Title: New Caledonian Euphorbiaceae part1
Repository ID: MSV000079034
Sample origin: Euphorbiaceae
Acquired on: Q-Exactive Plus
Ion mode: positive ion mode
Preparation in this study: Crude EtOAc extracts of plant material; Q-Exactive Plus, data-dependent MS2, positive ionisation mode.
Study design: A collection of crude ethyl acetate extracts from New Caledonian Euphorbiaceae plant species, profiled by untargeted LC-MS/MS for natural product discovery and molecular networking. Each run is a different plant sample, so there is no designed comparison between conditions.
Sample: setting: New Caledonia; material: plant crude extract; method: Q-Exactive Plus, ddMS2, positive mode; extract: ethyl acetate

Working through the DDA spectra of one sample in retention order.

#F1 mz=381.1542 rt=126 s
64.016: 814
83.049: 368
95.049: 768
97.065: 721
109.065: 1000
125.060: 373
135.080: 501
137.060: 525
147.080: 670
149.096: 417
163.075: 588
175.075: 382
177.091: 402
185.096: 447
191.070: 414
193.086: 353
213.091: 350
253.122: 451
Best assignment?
Tentative: Pretoxin (C19H24O8, [M+H]+), C=C(C)C1C2OC(=O)C1C1(O)C3OC3C3(CC(C(C)O)C(=O)O3)C1(C)C2O, or a close isomer.
Annotated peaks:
  213.091: C14H13O2+
  193.086: C11H13O3+
  185.096: C13H13O+
  175.075: C11H11O2+
  163.075: C10H11O2+
  149.096: C10H13O+
  147.080: C10H11O+
  137.060: C8H9O2+
  135.080: C9H11O+
  125.060: C7H9O2+
  109.065: C7H9O+
  97.065: C6H9O+
  95.049: C6H7O+
  83.049: C5H7O+

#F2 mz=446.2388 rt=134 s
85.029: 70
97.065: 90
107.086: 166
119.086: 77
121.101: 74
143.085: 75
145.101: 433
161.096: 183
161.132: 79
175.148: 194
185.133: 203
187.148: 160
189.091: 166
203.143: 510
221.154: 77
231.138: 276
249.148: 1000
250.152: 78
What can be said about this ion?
[M+NH4]+ of C21H32O9; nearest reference C=CC1(C)CC(O)C2C(C)C(=O)OC2C1C(C)=COC1OC(CO)C(O)C(O)C1O, or a close isomer.
Annotated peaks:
  249.148: C15H21O3+
  231.138: C15H19O2+
  221.154: C14H21O2+
  203.143: C14H19O+
  185.133: C14H17+
  175.148: C13H19+
  161.096: C11H13O+
  145.101: C11H13+
  143.085: C11H11+
  121.101: C9H13+
  119.086: C9H11+
  107.086: C8H11+
  97.065: C6H9O+
  85.029: C4H5O2+

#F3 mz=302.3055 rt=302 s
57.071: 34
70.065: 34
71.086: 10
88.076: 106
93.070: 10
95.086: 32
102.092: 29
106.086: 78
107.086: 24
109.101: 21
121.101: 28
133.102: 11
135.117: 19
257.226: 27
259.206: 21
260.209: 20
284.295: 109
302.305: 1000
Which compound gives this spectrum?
C18H39NO2, [M+H]+: 2,2'-(Tetradecylimino)diethanol or an isomer (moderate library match). C(CCCCC)CCCCCCCCN(CCO)CCO Chain, branch and double-bond positions are not determined.
Annotated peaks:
  302.305: precursor
  284.295: C18H38NO+ (loss of H2O)
  106.086: C4H12NO2+
  102.092: C5H12NO+
  88.076: C4H10NO+
  71.086: C5H11+
  70.065: C4H8N+
  57.071: C4H9+

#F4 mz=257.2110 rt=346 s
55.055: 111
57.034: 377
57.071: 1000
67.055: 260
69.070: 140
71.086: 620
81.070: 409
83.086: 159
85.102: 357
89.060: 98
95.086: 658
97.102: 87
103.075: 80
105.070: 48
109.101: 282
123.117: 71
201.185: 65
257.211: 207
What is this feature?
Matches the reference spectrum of MG 12:0: C15H30O4, ion [M+H-H2O]+.
Annotated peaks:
  257.211: precursor
  201.185: C12H25O2+ (loss of C3H4O)
  123.117: C9H15+
  109.101: C8H13+
  105.070: C8H9+
  103.075: C5H11O2+
  97.102: C7H13+
  95.086: C7H11+
  85.102: C6H13+
  83.086: C6H11+
  81.070: C6H9+
  71.086: C5H11+
  69.070: C5H9+
  67.055: C5H7+
  57.071: C4H9+
  57.034: C3H5O+
  55.055: C4H7+
